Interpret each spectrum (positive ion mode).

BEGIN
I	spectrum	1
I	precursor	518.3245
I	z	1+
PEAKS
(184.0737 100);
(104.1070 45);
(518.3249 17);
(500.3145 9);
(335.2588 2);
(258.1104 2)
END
Fragments are those of a lysophosphatidylcholine. Mass fits LPC 18:3, C26H48NO7P, as [M+H]+. RT 6.3 min.

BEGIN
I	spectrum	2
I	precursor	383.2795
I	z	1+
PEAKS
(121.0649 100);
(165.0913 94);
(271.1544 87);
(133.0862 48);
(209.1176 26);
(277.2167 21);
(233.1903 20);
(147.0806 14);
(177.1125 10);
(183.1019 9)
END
Ion formula C22H39O5+; adduct and structure open. Class: Benzene and substituted derivatives. Estimated probability 1.00. RT 6.3 min.

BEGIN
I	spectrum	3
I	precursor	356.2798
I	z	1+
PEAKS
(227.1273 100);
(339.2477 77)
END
C20H38NO4+; most likely C20H34O4 as [M+NH4]+. No structure assigned. Estimated probability 0.92. RT 6.4 min.
Candidates for C20H34O4 [M+NH4]+, with the chance of each: CC(C)(C)CC(C)(C)c1ccc(OCCOCCOCCO)cc1 (44%); dioctyl but-2-ynedioate, CCCCCCCCOC(=O)C#CC(=O)OCCCCCCCC (5%); bis(6-methylheptyl) but-2-ynedioate, CC(C)CCCCCOC(=O)C#CC(=O)OCCCCCC(C)C (5%); bis(2-ethylhexyl) but-2-ynedioate, CCCCC(CC)COC(=O)C#CC(=O)OCC(CC)CCCC (4%); 3,4-dioctoxycyclobut-3-ene-1,2-dione, CCCCCCCCOc1c(OCCCCCCCC)c(=O)c1=O (3%); none of these (39%)

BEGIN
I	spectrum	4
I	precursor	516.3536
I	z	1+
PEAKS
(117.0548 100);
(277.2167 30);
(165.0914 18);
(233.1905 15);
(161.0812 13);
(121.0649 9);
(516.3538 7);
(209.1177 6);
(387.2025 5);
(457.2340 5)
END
C27H50NO8+; most likely C27H46O8 as [M+NH4]+. No structure assigned. Class: Benzene and substituted derivatives. Estimated probability 0.99. RT 6.4 min.
Candidates for C27H46O8 [M+NH4]+, with the chance of each: COC(=O)COCCOCCOCCOCCOCCOc1ccc(C(C)(C)CC(C)(C)C)cc1 (in silico) (23%); none of these (77%)

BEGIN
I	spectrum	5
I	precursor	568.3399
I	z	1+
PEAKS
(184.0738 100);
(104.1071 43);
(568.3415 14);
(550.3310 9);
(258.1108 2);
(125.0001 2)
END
Fragments: 184.0738 C5H15NO4P+, 104.1071 C5H14NO+. Level 3: LPC 22:6 | C30H50NO7P | [M+H]+. RT 6.5 min.

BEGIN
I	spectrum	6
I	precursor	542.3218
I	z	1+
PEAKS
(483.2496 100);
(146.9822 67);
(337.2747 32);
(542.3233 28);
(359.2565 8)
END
C26H50NNaO7P+; most likely C26H50NO7P as [M+Na]+. No structure assigned. Class: Glycerophospholipids. Estimated probability 0.96. RT 6.7 min.

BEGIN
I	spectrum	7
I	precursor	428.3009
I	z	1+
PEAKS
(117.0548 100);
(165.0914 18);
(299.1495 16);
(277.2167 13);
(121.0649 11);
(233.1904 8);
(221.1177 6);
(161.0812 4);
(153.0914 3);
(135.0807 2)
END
Ion formula C23H42NO6+; adduct and structure open. Class: Benzene and substituted derivatives. Estimated probability 1.00. RT 6.7 min.

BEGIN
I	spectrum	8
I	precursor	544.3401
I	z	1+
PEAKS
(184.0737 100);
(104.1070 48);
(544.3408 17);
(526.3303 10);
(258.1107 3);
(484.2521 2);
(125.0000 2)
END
Peaks explained: 526.3303 C28H49NO6P+, 184.0737 C5H15NO4P+, 104.1070 C5H14NO+. Fragments are those of a lysophosphatidylcholine. Mass fits LPC 20:4, C28H50NO7P, as [M+H]+. RT 6.8 min.

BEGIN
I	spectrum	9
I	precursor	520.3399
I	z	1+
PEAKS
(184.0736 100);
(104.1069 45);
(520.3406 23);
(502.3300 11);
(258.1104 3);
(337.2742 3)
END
LPC 18:2, C26H50NO7P, [M+H]+; lysophosphatidylcholine by its class-specific fragments. RT 6.9 min.

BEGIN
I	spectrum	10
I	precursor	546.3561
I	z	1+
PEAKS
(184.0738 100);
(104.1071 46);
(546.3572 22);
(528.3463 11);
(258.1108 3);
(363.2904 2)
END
Peaks explained: 184.0738 C5H15NO4P+, 104.1071 C5H14NO+. Level 3: LPC 20:3 | C28H52NO7P | [M+H]+. RT 7.2 min.

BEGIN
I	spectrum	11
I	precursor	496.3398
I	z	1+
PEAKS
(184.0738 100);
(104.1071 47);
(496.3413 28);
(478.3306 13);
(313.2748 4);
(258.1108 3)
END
Assigned ions: 478.3306 C24H49NO6P+, 184.0738 C5H15NO4P+, 104.1071 C5H14NO+. Fragments are those of a lysophosphatidylcholine. Mass fits LPC 16:0, C24H50NO7P, as [M+H]+. RT 7.5 min.

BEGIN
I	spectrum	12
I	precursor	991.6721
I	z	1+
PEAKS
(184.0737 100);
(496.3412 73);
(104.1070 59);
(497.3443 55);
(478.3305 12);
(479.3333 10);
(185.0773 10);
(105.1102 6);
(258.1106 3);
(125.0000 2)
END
Ion formula C48H101N2O14P2+; adduct and structure open. Class: Glycerophospholipids. Estimated probability 0.98. RT 7.5 min.

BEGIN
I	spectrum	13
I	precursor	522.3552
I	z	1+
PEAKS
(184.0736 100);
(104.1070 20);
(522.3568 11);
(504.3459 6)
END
Fragment formulas: 504.3459 C26H51NO6P+, 184.0736 C5H15NO4P+, 104.1070 C5H14NO+. Lipid: LPC 18:1 (C26H52NO7P, [M+H]+). RT 7.7 min.

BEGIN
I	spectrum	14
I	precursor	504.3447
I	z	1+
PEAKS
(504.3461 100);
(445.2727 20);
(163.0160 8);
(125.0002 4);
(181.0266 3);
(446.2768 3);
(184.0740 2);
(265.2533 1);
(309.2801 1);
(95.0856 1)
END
Lipid LPC O-18:3 (C26H50NO6P, [M+H]+); chains and positions are not fixed. Estimated probability 0.91. RT 7.8 min.

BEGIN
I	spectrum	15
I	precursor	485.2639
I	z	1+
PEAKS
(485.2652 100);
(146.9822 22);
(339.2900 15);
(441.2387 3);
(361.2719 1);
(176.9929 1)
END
C23H43NaO7P+; most likely C23H43O7P as [M+Na]+. No structure assigned. Class: Glycerophospholipids. Estimated probability 0.95. RT 7.8 min.
Candidates for C23H43O7P [M+Na]+, with the chance of each: CCCCCCCCC=CCCCCCCCC(=O)OCC(O)COP1(=O)OCCO1 (in silico) (17%); C=COP(=O)(O)OCC(O)COC(=O)CCCCCCCC=CCCCCCCCC (in silico) (3%); none of these (80%)

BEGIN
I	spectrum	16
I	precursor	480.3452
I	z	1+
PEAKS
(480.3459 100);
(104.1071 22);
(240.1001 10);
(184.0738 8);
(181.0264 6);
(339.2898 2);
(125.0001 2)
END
Fragments: 240.1001 C8H19NO5P+, 184.0738 C5H15NO4P+, 181.0264 C5H10O5P+, 104.1071 C5H14NO+. C24H51NO6P+; most likely C24H50NO6P as [M+H]+. No structure assigned. Class: Glycerophospholipids. Estimated probability 0.96. RT 8.2 min.

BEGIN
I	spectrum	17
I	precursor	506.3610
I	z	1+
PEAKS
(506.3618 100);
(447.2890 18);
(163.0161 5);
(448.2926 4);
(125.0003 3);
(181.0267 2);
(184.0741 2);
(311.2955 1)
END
C26H52NO6P, seen as [M+H]+: LPC O-18:2. Compound class: ether lysophosphatidylcholine. RT 9.1 min.

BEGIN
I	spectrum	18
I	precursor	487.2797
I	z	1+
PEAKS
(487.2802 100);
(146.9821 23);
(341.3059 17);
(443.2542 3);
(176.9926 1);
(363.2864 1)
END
C23H45NaO7P+; most likely C23H45O7P as [M+Na]+. No structure assigned. Class: Glycerophospholipids. Estimated probability 0.90. RT 9.1 min.
Candidates for C23H45O7P [M+Na]+, with the chance of each: CCCCCCCCCCCCCCCCCC(=O)OCC(O)COP1(=O)OCCO1 (in silico) (19%); none of these (81%)

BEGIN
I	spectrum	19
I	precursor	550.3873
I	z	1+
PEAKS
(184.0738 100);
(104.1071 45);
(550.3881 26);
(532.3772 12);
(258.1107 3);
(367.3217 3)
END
Main product ions: 184.0738 C5H15NO4P+, 104.1071 C5H14NO+. LPC 20:1, C28H56NO7P, [M+H]+; lysophosphatidylcholine by its class-specific fragments. RT 9.3 min.

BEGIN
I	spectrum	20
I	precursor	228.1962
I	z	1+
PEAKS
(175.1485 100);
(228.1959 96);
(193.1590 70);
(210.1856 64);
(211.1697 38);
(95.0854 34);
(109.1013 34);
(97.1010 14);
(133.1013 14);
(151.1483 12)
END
Ion formula C13H26NO2+; adduct and structure open. Class: Fatty Acyls. Estimated probability 1.00. RT 9.9 min.

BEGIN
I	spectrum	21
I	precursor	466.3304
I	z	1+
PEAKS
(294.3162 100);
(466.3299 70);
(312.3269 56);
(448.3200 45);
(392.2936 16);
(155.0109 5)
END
C23H49NO6P+; most likely C23H48NO6P as [M+H]+. No structure assigned. Class: Glycerophospholipids. Estimated probability 0.98. RT 10.3 min.

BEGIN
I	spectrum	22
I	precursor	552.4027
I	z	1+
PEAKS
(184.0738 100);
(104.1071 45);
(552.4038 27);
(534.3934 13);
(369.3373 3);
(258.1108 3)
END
Assigned ions: 534.3934 C28H57NO6P+, 184.0738 C5H15NO4P+, 104.1071 C5H14NO+. [M+H]+ of LPC 20:0, C28H58NO7P (rule-based lipid annotation). RT 11.1 min.

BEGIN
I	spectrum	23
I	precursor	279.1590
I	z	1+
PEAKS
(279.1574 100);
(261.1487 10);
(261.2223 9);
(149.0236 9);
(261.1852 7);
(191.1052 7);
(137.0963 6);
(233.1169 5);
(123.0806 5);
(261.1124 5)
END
Main product ions: 261.1487 C16H21O3+, 233.1169 C14H17O3+, 149.0236 C8H5O3+, 137.0963 C9H13O+, 123.0806 C8H11O+. Ion formula C16H23O4+; adduct and structure open. Estimated probability 1.00. RT 11.7 min.
Candidates for C16H22O4 [M+H]+, with the chance of each: Dibutyl phthalate, CCCCOC(=O)c1ccccc1C(=O)OCCCC (12%); none of these (88%)

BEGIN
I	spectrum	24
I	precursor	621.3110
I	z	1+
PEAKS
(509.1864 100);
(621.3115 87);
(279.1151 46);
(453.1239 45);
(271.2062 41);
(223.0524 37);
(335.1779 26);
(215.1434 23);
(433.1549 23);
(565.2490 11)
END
C33H51O7P2+; most likely C33H50O7P2 as [M+H]+. No structure assigned. Class: Benzene and substituted derivatives. Estimated probability 0.96. RT 12.4 min.
Candidates for C33H50O7P2 [M+H]+, with the chance of each: CC(C)(C)c1ccc(OP2OCC3(CO2)COP(=O)(Oc2ccc(C(C)(C)C)cc2C(C)(C)C)OC3)c(C(C)(C)C)c1 (30%); CC(C)(C)c1ccc(OP2(=O)OCC3(CO2)COP(=O)(c2ccc(C(C)(C)C)cc2C(C)(C)C)OC3)c(C(C)(C)C)c1 (in silico) (4%); none of these (66%)

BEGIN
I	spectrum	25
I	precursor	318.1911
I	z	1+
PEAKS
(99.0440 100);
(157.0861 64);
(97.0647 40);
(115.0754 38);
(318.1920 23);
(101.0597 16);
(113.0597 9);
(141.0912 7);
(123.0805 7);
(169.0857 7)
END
Fragment formulas: 157.0861 C8H13O3+, 99.0440 C5H7O2+, 97.0647 C6H9O+. C15H28NO6+; most likely C15H24O6 as [M+NH4]+. No structure assigned. Estimated probability 0.93. RT 13.1 min.

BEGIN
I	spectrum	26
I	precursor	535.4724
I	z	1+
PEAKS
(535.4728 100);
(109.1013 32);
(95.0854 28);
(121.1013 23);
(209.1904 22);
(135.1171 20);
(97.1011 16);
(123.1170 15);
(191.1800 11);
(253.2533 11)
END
Ion formula C34H63O4+; adduct and structure open. Class: Glycerolipids. Estimated probability 0.95. RT 13.6 min.

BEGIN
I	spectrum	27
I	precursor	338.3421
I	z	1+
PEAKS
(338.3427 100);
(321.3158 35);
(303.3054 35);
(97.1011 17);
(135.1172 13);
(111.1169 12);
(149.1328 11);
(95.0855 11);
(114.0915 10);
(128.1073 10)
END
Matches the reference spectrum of FA 22:1 amide: C22H43NO, ion [M+H]+. Belongs to fatty acid amide. RT 14.0 min.

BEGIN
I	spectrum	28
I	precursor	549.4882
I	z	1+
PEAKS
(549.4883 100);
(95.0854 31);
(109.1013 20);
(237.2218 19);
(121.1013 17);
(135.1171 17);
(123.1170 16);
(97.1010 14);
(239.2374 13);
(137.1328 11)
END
Assigned ions: 237.2218 C16H29O+, 135.1171 C10H15+, 123.1170 C9H15+, 121.1013 C9H13+, 109.1013 C8H13+, 95.0854 C7H11+. C35H65O4+; most likely C35H66O5 as [M+H-H2O]+. No structure assigned. Class: Glycerolipids. Estimated probability 0.92. RT 14.6 min.

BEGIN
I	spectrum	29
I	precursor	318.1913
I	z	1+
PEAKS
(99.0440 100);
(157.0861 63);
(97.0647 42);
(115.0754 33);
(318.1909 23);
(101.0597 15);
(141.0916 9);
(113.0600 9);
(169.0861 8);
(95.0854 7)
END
Ion formula C15H28NO6+; adduct and structure open. Estimated probability 0.99. RT 14.7 min.

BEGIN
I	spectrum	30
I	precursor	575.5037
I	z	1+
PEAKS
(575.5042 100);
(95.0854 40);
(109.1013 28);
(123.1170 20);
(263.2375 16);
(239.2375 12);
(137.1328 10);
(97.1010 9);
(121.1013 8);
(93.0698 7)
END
Peaks explained: 109.1013 C8H13+, 95.0854 C7H11+. Ion formula C37H67O4+; adduct and structure open. Class: Glycerolipids. Estimated probability 0.99. RT 15.0 min.

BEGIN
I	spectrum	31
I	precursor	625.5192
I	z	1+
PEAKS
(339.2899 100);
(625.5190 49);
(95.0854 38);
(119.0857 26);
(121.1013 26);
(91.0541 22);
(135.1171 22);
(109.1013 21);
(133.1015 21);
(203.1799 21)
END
Fragments: 339.2899 C21H39O3+, 121.1013 C9H13+, 119.0857 C9H11+, 95.0854 C7H11+. C41H69O4+; most likely C41H70O5 as [M+H-H2O]+. No structure assigned. Class: Glycerolipids. Estimated probability 0.98. RT 15.2 min.

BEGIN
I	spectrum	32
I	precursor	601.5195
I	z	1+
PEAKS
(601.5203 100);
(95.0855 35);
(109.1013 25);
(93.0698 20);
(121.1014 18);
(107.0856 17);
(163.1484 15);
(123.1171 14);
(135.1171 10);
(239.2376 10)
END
C39H69O4+; most likely C39H70O5 as [M+H-H2O]+. No structure assigned. Class: Glycerolipids. Estimated probability 0.96. RT 15.9 min.

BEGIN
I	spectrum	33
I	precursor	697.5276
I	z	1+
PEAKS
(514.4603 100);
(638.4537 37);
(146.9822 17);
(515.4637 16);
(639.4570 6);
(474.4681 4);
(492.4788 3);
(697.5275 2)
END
Lipid SM 32:1;O2 (C37H75N2O6P, [M+Na]+); chains and positions are not fixed. Estimated probability 0.97. RT 15.9 min.

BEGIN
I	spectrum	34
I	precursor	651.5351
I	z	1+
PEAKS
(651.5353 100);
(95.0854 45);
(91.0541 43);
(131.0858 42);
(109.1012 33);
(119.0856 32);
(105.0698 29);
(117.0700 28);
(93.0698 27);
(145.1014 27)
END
Fragments: 131.0858 C10H11+, 95.0854 C7H11+, 91.0541 C7H7+. C43H71O4+; most likely C43H72O5 as [M+H-H2O]+. No structure assigned. Class: Glycerolipids. Estimated probability 0.95. RT 16.6 min.

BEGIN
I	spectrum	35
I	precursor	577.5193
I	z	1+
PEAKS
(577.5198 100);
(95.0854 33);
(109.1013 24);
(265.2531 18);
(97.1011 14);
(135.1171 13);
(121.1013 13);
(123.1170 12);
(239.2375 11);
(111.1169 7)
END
Ion formula C37H69O4+; adduct and structure open. Class: Glycerolipids. Estimated probability 1.00. RT 16.6 min.

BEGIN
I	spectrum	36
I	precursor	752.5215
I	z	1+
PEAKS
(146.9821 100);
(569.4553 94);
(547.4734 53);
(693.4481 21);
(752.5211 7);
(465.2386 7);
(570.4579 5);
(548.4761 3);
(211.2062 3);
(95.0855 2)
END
C40H76NNaO8P+; most likely C40H76NO8P as [M+Na]+. No structure assigned. Class: Glycerophospholipids. Estimated probability 0.99. RT 16.8 min.

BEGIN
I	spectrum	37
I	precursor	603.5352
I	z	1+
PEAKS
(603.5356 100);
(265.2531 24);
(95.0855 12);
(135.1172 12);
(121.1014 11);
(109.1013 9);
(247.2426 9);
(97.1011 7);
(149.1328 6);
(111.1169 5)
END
C39H71O4+; most likely C39H72O5 as [M+H-H2O]+. No structure assigned. Class: Glycerolipids. Estimated probability 0.96. RT 16.9 min.

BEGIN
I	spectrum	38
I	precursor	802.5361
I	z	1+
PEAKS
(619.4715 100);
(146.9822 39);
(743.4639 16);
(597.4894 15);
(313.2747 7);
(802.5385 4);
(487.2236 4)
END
Peaks explained: 743.4639 C41H69NaO8P+, 597.4894 C39H65O4+, 313.2747 C19H37O3+, 146.9822 C2H5NaO4P+. C44H78NNaO8P+; most likely C44H78NO8P as [M+Na]+. No structure assigned. Class: Glycerophospholipids. Estimated probability 0.99. RT 17.4 min.

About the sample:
Source: Homo sapiens
Instrument: LTQ Velos ETD
Sample: clinical group: reference population, no known metabolic disease; material: blood plasma; method: LC-MS/MS lipidomics positive mode
Project: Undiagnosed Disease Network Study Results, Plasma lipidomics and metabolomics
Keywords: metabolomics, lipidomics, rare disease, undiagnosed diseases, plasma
